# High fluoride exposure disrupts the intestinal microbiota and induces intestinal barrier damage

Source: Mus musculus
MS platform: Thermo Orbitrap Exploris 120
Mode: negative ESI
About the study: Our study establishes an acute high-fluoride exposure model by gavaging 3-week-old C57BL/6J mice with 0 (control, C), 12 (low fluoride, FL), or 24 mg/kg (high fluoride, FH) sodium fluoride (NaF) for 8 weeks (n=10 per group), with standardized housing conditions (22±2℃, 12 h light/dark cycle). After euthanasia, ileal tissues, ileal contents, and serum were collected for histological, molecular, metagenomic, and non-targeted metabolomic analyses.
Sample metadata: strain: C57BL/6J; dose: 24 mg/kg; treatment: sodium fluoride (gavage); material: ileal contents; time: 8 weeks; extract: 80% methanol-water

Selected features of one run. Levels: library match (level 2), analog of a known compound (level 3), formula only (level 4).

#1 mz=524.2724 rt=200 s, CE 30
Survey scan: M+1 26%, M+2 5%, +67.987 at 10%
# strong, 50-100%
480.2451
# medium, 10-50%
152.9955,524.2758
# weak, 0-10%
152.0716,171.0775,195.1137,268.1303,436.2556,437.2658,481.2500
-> Likely formula C24H39N5O8 ([M-H]-, ion C24H38N5O8-).
Fragment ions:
- 268.1303 C12H18N3O4-
- 436.2556 C21H34N5O5-
- 437.2658 C23H37N2O6-
- 480.2451 C22H34N5O7-
- 524.2758 C24H38N5O8- precursor

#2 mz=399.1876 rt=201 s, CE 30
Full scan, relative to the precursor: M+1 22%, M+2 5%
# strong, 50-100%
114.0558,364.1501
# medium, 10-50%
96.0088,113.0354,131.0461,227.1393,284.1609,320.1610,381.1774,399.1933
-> Likely formula C17H28N4O7 ([M-H]-, ion C17H27N4O7-). Likely class: Polypeptides.
Structure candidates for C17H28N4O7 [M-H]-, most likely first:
- CCC(C)C(NC(=O)CNC(=O)C(N)CC(=O)O)C(=O)N1CCCC1C(=O)O (in silico) 9%
- CC(C)CC(NC(=O)CNC(=O)C(N)CC(=O)O)C(=O)N1CCCC1C(=O)O (in silico) 7%
- something else 84%
Fragment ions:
- 96.0088 C4H2NO2-
- 113.0354 C4H5N2O2-
- 114.0558 C5H8NO2-
- 131.0461 C4H7N2O3-
- 227.1393 C11H19N2O3-
- 284.1609 C13H22N3O4-
- 320.1610 C16H22N3O4-
- 364.1501 C17H22N3O6-
- 381.1774 C17H25N4O6-

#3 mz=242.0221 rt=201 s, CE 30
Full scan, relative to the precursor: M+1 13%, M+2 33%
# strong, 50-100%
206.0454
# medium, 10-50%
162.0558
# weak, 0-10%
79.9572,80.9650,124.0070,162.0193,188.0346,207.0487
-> Composition C10H9ClNO4-; not identified further.
Fragment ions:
- 162.0558 C9H8NO2-
- 206.0454 C10H8NO4-

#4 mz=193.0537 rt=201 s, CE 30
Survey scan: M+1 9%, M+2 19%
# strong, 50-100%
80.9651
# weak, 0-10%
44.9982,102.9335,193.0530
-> Likely formula C7H14O4S ([M-H]-, ion C7H13O4S-).
Structure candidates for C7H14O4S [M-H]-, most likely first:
- 3-oxoheptane-1-sulfonic acid, CCCCC(=O)CCS(=O)(=O)O 39%
- CC(C)CC(=O)CCS(=O)(=O)O (in silico) 4%
- 1-oxoheptane-1-sulfonic acid, CCCCCCC(=O)S(=O)(=O)O 3%
- something else 54%
Fragment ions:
- 44.9982 CHO2-
- 80.9651 HO3S-
- 193.0530 C7H13O4S- precursor

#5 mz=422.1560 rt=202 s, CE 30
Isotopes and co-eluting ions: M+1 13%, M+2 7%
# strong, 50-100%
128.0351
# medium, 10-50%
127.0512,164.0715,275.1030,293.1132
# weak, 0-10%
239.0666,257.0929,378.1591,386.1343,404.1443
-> Likely formula C19H25N3O8 ([M-H]-, ion C19H24N3O8-). Likely class: Carboxylic acids and derivatives.
Structure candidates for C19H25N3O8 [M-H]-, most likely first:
- Glu-Glu-Phe, NC(CCC(=O)O)C(=O)NC(CCC(=O)O)C(=O)NC(Cc1ccccc1)C(=O)O 23%
- NC(CCC(=O)NC(CCC(=O)O)C(=O)NC(Cc1ccccc1)C(=O)O)C(=O)O (in silico) 6%
- something else 71%
Fragment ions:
- 127.0512 C5H7N2O2-
- 128.0351 C5H6NO3-
- 164.0715 C9H10NO2-
- 275.1030 C14H15N2O4-
- 293.1132 C14H17N2O5-
- 386.1343 C19H20N3O6-

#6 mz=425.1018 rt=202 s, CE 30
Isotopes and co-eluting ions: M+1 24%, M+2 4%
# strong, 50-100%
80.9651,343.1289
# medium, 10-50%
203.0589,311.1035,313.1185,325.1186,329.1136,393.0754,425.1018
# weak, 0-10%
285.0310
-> Likely formula C18H22N2O8S ([M-H]-, ion C18H21N2O8S-).
Fragment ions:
- 80.9651 HO3S-
- 203.0589 C11H9NO3-•
- 311.1035 C17H15N2O4-
- 313.1185 C17H17N2O4-
- 325.1186 C18H17N2O4-
- 329.1136 C17H17N2O5-
- 343.1289 C18H19N2O5-
- 393.0754 C17H17N2O7S-
- 425.1018 C18H21N2O8S- precursor

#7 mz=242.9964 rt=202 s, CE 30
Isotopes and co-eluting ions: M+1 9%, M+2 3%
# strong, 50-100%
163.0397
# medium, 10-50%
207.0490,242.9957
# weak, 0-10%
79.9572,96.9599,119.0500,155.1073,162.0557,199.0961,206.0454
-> Likely formula C9H8O6S ([M-H]-, ion C9H7O6S-). Likely class: Cinnamic acids and derivatives.
Fragment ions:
- 96.9599 HO4S-
- 119.0500 C8H7O-
- 163.0397 C9H7O3-
- 242.9957 C9H7O6S- precursor

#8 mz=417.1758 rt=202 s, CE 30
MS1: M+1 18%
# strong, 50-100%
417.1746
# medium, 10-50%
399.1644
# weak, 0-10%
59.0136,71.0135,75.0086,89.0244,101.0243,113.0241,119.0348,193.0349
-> Likely formula C19H30O10 ([M-H]-, ion C19H29O10-).
Fragment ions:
- 59.0136 C2H3O2-
- 71.0135 C3H3O2-
- 75.0086 C2H3O3-
- 89.0244 C3H5O3-
- 101.0243 C4H5O3-
- 113.0241 C5H5O3-
- 119.0348 C4H7O4-
- 193.0349 C6H9O7-
- 399.1644 C19H27O9-
- 417.1746 C19H29O10- precursor

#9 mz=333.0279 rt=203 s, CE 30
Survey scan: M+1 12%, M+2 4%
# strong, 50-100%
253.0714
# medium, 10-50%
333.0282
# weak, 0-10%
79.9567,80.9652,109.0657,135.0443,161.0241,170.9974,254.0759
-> Likely formula C12H14O9S ([M-H]-, ion C12H13O9S-).
Structure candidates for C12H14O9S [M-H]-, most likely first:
- O=C(C=Cc1ccc(O)c(O)c1)OCC(CO)OS(=O)(=O)O (in silico) 7%
- O=C(C=Cc1ccc(O)c(O)c1)OCC(O)COS(=O)(=O)O (in silico) 5%
- something else 88%
Fragment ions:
- 253.0714 C12H13O6-
- 333.0282 C12H13O9S- precursor

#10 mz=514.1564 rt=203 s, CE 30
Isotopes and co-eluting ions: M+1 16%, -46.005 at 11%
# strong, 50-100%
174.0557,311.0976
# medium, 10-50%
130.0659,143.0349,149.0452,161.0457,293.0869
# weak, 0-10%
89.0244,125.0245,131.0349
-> Composition C22H28NO13-; not identified further. Likely class: Indoles and derivatives.
Fragment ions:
- 89.0244 C3H5O3-
- 125.0245 C6H5O3-
- 130.0659 C9H8N-
- 131.0349 C5H7O4-
- 143.0349 C6H7O4-
- 149.0452 C5H9O5-
- 161.0457 C6H9O5-
- 174.0557 C10H8NO2-
- 293.0869 C11H17O9-
- 311.0976 C11H19O10-

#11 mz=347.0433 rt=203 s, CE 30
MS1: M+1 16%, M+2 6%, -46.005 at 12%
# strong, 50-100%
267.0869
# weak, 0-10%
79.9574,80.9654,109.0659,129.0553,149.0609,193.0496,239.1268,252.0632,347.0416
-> Composition C13H15O9S-; not identified further.
Fragment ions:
- 129.0553 C6H9O3-
- 193.0496 C10H9O4-
- 267.0869 C13H15O6-
- 347.0416 C13H15O9S- precursor

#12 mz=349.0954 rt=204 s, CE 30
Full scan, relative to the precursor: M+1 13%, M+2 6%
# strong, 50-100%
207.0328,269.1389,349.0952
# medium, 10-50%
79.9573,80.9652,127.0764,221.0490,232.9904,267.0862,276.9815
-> Ion C14H21O8S-; neutral C14H22O8S, RDBE 4; structure open.
Fragment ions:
- 80.9652 HO3S-
- 127.0764 C7H11O2-
- 207.0328 C7H11O5S-
- 221.0490 C8H13O5S-
- 267.0862 C13H15O6-
- 269.1389 C14H21O5-
- 349.0952 C14H21O8S- precursor

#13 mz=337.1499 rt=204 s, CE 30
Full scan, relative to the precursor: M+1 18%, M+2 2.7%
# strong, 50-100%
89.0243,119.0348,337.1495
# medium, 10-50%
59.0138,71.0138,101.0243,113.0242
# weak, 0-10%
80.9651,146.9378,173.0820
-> Likely formula C14H26O9 ([M-H]-, ion C14H25O9-).
Fragment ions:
- 59.0138 C2H3O2-
- 71.0138 C3H3O2-
- 89.0243 C3H5O3-
- 101.0243 C4H5O3-
- 113.0242 C5H5O3-
- 119.0348 C4H7O4-
- 173.0820 C8H13O4-
- 337.1495 C14H25O9- precursor

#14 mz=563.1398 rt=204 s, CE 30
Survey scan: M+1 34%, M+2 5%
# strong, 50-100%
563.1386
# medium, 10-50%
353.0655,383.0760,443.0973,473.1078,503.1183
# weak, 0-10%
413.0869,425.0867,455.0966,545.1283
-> [M-H]- of Isoschaftoside (C26H28O14); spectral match. c1(-c2ccc(O)cc2)cc(=O)c2c(O)c(C3OCC(O)C(O)C3O)c(O)c(C3OC(CO)C(O)C(O)C3O)c2o1. Compound class: Flavonoids.
Fragment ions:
- 353.0655 C19H13O7-
- 383.0760 C20H15O8-
- 413.0869 C21H17O9-
- 425.0867 C22H17O9-
- 443.0973 C22H19O10-
- 455.0966 C23H19O10-
- 473.1078 C23H21O11-
- 503.1183 C24H23O12-
- 545.1283 C26H25O13-
- 563.1386 C26H27O14- precursor

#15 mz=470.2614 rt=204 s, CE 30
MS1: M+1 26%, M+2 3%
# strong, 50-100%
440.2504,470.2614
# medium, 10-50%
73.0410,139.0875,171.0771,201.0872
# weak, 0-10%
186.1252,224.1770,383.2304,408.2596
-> Likely formula C21H37N5O7 ([M-H]-, ion C21H36N5O7-).
Fragment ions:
- 73.0410 C2H5N2O-
- 139.0875 C7H11N2O-
- 171.0771 C7H11N2O3-
- 186.1252 C8H16N3O2-
- 201.0872 C8H13N2O4-
- 224.1770 C12H22N3O-
- 408.2596 C20H34N5O4-
- 440.2504 C20H34N5O6-
- 470.2614 C21H36N5O7- precursor

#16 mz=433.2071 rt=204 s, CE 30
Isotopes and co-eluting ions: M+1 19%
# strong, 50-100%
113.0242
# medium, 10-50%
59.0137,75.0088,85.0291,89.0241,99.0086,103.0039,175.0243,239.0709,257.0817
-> Composition C20H33O10-; not identified further.
Fragment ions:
- 59.0137 C2H3O2-
- 75.0088 C2H3O3-
- 85.0291 C4H5O2-
- 89.0241 C3H5O3-
- 99.0086 C4H3O3-
- 103.0039 C3H3O4-
- 113.0242 C5H5O3-
- 175.0243 C6H7O6-

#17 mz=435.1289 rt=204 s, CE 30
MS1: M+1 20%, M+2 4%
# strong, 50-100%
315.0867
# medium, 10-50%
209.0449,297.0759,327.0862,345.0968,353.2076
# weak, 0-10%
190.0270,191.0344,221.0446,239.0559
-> Putatively Coatlin A (C21H24O10, [M-H]-): O=C(c1ccc(O)c(C2OC(CO)C(O)C(O)C2O)c1O)C(O)Cc1ccc(O)cc1 No standard was run, so an isomer is possible. (Phenylpropanoids and polyketides / Linear 1,3-diarylpropanoids).
Fragment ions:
- 191.0344 C10H7O4-
- 209.0449 C10H9O5-
- 221.0446 C11H9O5-
- 239.0559 C11H11O6-
- 297.0759 C17H13O5-
- 315.0867 C17H15O6-
- 327.0862 C18H15O6-
- 345.0968 C18H17O7-

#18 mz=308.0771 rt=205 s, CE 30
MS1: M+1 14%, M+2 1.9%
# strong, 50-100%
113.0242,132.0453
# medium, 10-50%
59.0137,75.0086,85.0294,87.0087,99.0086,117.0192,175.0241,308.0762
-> Likely formula C14H15NO7 ([M-H]-, ion C14H14NO7-). Likely class: Organooxygen compounds.
Structure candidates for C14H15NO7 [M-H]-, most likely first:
- Indoxyl-beta-glucuronide, O=C(O)C1OC(Oc2c[nH]c3ccccc23)C(O)C(O)C1O 15%
- something else 85%
Fragment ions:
- 59.0137 C2H3O2-
- 75.0086 C2H3O3-
- 85.0294 C4H5O2-
- 87.0087 C3H3O3-
- 99.0086 C4H3O3-
- 113.0242 C5H5O3-
- 117.0192 C4H5O4-
- 132.0453 C8H6NO-
- 175.0241 C6H7O6-
- 308.0762 C14H14NO7- precursor

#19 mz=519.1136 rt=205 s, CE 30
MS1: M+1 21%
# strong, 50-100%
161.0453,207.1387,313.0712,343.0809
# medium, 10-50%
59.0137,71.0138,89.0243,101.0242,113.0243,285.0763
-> Ion formula probably C24H23O13-.
Fragment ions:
- 59.0137 C2H3O2-
- 71.0138 C3H3O2-
- 89.0243 C3H5O3-
- 101.0242 C4H5O3-
- 113.0243 C5H5O3-
- 161.0453 C6H9O5-
- 285.0763 C16H13O5-
- 313.0712 C17H13O6-
- 343.0809 C18H15O7-

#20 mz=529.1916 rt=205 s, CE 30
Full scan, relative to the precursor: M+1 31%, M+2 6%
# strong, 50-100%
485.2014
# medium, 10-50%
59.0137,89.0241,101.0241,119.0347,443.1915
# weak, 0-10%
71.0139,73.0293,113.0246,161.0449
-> Composition C24H33O13-; not identified further.
Fragment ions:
- 59.0137 C2H3O2-
- 71.0139 C3H3O2-
- 73.0293 C3H5O2-
- 89.0241 C3H5O3-
- 101.0241 C4H5O3-
- 113.0246 C5H5O3-
- 119.0347 C4H7O4-
- 161.0449 C6H9O5-
- 443.1915 C21H31O10-
- 485.2014 C23H33O11-

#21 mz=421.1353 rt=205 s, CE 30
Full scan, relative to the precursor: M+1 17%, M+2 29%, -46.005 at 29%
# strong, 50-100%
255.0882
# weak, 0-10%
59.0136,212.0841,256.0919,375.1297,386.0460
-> Composition C18H21N4O8-; not identified further. Likely class: Pteridines and derivatives.
Fragment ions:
- 255.0882 C13H11N4O2-

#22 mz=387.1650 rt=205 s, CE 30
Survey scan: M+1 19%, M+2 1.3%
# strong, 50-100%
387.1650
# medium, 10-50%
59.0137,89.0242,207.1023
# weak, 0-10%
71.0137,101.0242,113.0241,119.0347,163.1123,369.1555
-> Likely formula C18H28O9 ([M-H]-, ion C18H27O9-). Likely class: Fatty Acyls.
Structure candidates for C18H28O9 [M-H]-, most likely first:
- 12:4+3O fatty acyl hexoside, O=C(O)CC1CCC(=O)C1CC=CCCOC1OC(CO)C(O)C(O)C1O 30%
- CC=CC(CC1C(=O)CCC1CC(=O)O)OC1OC(CO)C(O)C(O)C1O 7%
- beta-Glucopyranosyl-11-hydroxyjasmonic acid, CC(C=CCC1C(=O)CCC1CC(=O)O)OC1OC(CO)C(O)C(O)C1O 5%
- O=C(O)CC1CCC(=O)C1CC=CCCOC1C(CO)OC(O)C(O)C1O 4%
- CCC=CCC1C(=O)CC(OC2OC(CO)C(O)C(O)C2O)C1CC(=O)O 4%
- something else 50%
Fragment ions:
- 59.0137 C2H3O2-
- 71.0137 C3H3O2-
- 89.0242 C3H5O3-
- 101.0242 C4H5O3-
- 113.0241 C5H5O3-
- 119.0347 C4H7O4-
- 163.1123 C11H15O-
- 207.1023 C12H15O3-
- 387.1650 C18H27O9- precursor

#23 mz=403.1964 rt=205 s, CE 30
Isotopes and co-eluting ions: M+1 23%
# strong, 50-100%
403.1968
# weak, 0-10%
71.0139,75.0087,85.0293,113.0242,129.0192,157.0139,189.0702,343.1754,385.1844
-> Composition C19H31O9-; not identified further.
Fragment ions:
- 71.0139 C3H3O2-
- 75.0087 C2H3O3-
- 85.0293 C4H5O2-
- 113.0242 C5H5O3-
- 129.0192 C5H5O4-
- 157.0139 C6H5O5-
- 189.0702 C15H9-
- 343.1754 C17H27O7-
- 403.1968 C19H31O9- precursor

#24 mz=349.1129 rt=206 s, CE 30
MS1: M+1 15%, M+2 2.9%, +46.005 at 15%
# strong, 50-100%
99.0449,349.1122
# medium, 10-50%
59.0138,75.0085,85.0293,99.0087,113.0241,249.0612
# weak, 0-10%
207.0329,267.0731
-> Composition C14H21O10-; not identified further.
Fragment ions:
- 59.0138 C2H3O2-
- 75.0085 C2H3O3-
- 85.0293 C4H5O2-
- 99.0087 C4H3O3-
- 99.0449 C5H7O2-
- 113.0241 C5H5O3-
- 249.0612 C9H13O8-
- 349.1122 C14H21O10- precursor

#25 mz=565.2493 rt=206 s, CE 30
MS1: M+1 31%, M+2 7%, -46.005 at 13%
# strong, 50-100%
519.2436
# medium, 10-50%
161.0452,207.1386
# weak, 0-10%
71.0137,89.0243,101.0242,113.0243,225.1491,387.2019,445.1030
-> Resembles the [M+HCOO]- spectrum of icariside B5 (CC1=CC(=O)CC(C)(C)C1(O)CCC(C)OC1OC(CO)C(O)C(O)C1O, m/z 433.2079); the precursor differs by +C5H8O4. So [M+HCOO]- of C24H40O12. The link is tentative.
Fragment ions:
- 71.0137 C3H3O2-
- 89.0243 C3H5O3-
- 101.0242 C4H5O3-
- 113.0243 C5H5O3-
- 161.0452 C6H9O5-
- 225.1491 C13H21O3-
- 387.2019 C19H31O8-
- 519.2436 C24H39O12-

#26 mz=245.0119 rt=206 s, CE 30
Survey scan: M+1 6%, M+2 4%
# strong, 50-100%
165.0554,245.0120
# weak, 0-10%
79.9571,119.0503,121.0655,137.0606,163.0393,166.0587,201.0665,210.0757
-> Likely formula C9H10O6S ([M-H]-, ion C9H9O6S-).
Structure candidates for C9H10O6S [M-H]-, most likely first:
- 2-[4-(sulfooxy)phenyl]propanoic acid, CC(C(=O)O)c1ccc(OS(=O)(=O)O)cc1 13%
- 3-[4-(sulfooxy)phenyl]propanoic acid, O=C(O)CCc1ccc(OS(=O)(=O)O)cc1 12%
- 3-(3-Hydroxyphenyl)propionic acid sulfate, O=C(O)CCc1cccc(OS(=O)(=O)O)c1 11%
- something else 64%
Fragment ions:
- 121.0655 C8H9O-
- 163.0393 C9H7O3-
- 165.0554 C9H9O3-
- 245.0120 C9H9O6S- precursor

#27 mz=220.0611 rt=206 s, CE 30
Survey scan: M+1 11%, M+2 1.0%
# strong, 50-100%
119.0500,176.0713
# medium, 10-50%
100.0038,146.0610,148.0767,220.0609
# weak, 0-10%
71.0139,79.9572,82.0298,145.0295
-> Composition C11H10NO4-; not identified further. Likely class: Carboxylic acids and derivatives.
Fragment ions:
- 82.0298 C4H4NO-
- 100.0038 C3H2NO3-
- 119.0500 C8H7O-
- 145.0295 C9H5O2-
- 146.0610 C9H8NO-
- 148.0767 C9H10NO-
- 176.0713 C10H10NO2-
- 220.0609 C11H10NO4- precursor

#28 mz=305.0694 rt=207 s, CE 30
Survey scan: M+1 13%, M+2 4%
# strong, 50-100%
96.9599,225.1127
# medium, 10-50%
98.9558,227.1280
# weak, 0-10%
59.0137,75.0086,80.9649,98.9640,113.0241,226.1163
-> Likely formula C12H18O7S ([M-H]-, ion C12H17O7S-).
Structure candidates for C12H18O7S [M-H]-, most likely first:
- Sulfo jasmonate, O=C(O)CC1CCC(=O)C1CC=CCCOS(=O)(=O)O 18%
- something else 82%
Fragment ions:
- 59.0137 C2H3O2-
- 80.9649 HO3S-
- 96.9599 HO4S-
- 113.0241 C5H5O3-
- 225.1127 C12H17O4-

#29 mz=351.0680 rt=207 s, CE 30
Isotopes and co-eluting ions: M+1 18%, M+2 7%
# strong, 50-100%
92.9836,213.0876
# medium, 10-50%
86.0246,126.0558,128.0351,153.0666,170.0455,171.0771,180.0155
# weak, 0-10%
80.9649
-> Likely formula C12H20N2O6S2 ([M-H]-, ion C12H19N2O6S2-). Likely class: Carboxylic acids and derivatives.
Fragment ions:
- 80.9649 HO3S-
- 86.0246 C3H4NO2-
- 126.0558 C6H8NO2-
- 128.0351 C5H6NO3-
- 153.0666 C7H9N2O2-
- 170.0455 C7H8NO4-
- 171.0771 C7H11N2O3-
- 180.0155 C5H10NO2S2-
- 213.0876 C9H13N2O4-

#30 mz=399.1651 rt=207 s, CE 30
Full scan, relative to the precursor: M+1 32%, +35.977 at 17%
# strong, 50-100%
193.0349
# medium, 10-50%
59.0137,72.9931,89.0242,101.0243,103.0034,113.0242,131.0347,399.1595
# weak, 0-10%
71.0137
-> Likely formula C19H28O9 ([M-H]-, ion C19H27O9-).
Fragment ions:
- 59.0137 C2H3O2-
- 71.0137 C3H3O2-
- 72.9931 C2HO3-
- 89.0242 C3H5O3-
- 101.0243 C4H5O3-
- 103.0034 C3H3O4-
- 113.0242 C5H5O3-
- 131.0347 C5H7O4-
- 193.0349 C6H9O7-

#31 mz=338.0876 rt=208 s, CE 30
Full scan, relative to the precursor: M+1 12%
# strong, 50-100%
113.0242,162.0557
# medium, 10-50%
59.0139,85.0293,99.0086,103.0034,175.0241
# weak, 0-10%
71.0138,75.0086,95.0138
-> Likely formula C15H17NO8 ([M-H]-, ion C15H16NO8-). Likely class: Organooxygen compounds.
Fragment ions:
- 59.0139 C2H3O2-
- 71.0138 C3H3O2-
- 75.0086 C2H3O3-
- 85.0293 C4H5O2-
- 95.0138 C5H3O2-
- 99.0086 C4H3O3-
- 103.0034 C3H3O4-
- 113.0242 C5H5O3-
- 162.0557 C9H8NO2-
- 175.0241 C6H7O6-

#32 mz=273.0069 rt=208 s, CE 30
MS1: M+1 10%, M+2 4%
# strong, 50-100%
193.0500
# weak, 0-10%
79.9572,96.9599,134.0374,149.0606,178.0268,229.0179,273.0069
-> Likely formula C10H10O7S ([M-H]-, ion C10H9O7S-). Likely class: Cinnamic acids and derivatives.
Structure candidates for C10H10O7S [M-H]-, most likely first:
- ferulic acid 4-sulfate, COc1cc(C=CC(=O)O)ccc1OS(=O)(=O)O 48%
- Isoferulic acid 3-sulfate, COc1ccc(C=CC(=O)O)cc1OS(=O)(=O)O 9%
- something else 43%
Fragment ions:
- 96.9599 HO4S-
- 149.0606 C9H9O2-
- 193.0500 C10H9O4-
- 273.0069 C10H9O7S- precursor

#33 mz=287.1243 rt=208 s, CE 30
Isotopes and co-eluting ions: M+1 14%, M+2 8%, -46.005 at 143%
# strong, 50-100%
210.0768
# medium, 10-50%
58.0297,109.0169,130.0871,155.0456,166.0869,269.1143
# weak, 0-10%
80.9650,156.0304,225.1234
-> Composition C12H19N2O6-; not identified further. Likely class: Carboxylic acids and derivatives.
Fragment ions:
- 58.0297 C2H4NO-
- 109.0169 C5H3NO2-•
- 130.0871 C6H12NO2-
- 155.0456 C6H7N2O3-
- 156.0304 C6H6NO4-
- 166.0869 C9H12NO2-
- 210.0768 C10H12NO4-
- 225.1234 C11H17N2O3-
- 269.1143 C12H17N2O5-

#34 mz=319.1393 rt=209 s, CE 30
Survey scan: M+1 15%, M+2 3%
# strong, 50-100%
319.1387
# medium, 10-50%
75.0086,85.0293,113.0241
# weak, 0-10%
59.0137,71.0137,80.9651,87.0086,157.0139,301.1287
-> Likely formula C14H24O8 ([M-H]-, ion C14H23O8-).
Fragment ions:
- 59.0137 C2H3O2-
- 71.0137 C3H3O2-
- 75.0086 C2H3O3-
- 85.0293 C4H5O2-
- 87.0086 C3H3O3-
- 113.0241 C5H5O3-
- 157.0139 C6H5O5-
- 301.1287 C14H21O7-
- 319.1387 C14H23O8- precursor

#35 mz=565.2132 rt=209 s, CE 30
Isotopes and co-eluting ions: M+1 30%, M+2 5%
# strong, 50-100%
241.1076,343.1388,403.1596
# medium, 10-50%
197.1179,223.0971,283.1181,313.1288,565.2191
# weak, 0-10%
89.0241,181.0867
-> Likely formula C24H38O15 ([M-H]-, ion C24H37O15-).
Structure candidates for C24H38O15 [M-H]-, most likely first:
- CC(=CC=CCC(C)C(O)CC(=O)O)C(=O)OCC1OC(OC2(CO)OC(CO)C(O)C2O)C(O)C(O)C1O 22%
- something else 78%
Fragment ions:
- 89.0241 C3H5O3-
- 181.0867 C10H13O3-
- 197.1179 C11H17O3-
- 223.0971 C12H15O4-
- 241.1076 C12H17O5-
- 283.1181 C14H19O6-
- 313.1288 C15H21O7-
- 343.1388 C16H23O8-
- 403.1596 C18H27O10-
- 565.2191 C24H37O15- precursor

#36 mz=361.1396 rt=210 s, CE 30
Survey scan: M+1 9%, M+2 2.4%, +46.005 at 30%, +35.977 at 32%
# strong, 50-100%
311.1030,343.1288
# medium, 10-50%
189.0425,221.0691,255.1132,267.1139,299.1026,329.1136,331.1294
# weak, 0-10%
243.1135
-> Ion formula probably C18H21N2O6-.
Fragment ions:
- 189.0425 C10H7NO3-•
- 221.0691 C11H11NO4-•
- 243.1135 C14H15N2O2-
- 255.1132 C15H15N2O2-
- 267.1139 C16H15N2O2-
- 299.1026 C16H15N2O4-
- 311.1030 C17H15N2O4-
- 329.1136 C17H17N2O5-
- 331.1294 C17H19N2O5-
- 343.1288 C18H19N2O5-

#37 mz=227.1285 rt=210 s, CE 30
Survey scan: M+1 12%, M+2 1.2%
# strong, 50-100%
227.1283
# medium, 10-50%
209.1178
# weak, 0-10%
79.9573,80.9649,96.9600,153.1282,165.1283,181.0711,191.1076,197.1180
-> Composition C12H19O4-; not identified further.
Fragment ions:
- 153.1282 C10H17O-
- 165.1283 C11H17O-
- 191.1076 C12H15O2-
- 197.1180 C11H17O3-
- 209.1178 C12H17O3-
- 227.1283 C12H19O4- precursor

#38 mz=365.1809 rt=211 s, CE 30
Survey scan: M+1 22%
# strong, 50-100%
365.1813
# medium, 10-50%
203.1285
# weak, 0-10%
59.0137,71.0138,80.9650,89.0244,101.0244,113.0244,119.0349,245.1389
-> Composition C16H29O9-; not identified further.
Fragment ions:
- 59.0137 C2H3O2-
- 71.0138 C3H3O2-
- 89.0244 C3H5O3-
- 101.0244 C4H5O3-
- 113.0244 C5H5O3-
- 119.0349 C4H7O4-
- 203.1285 C10H19O4-
- 245.1389 C12H21O5-
- 365.1813 C16H29O9- precursor
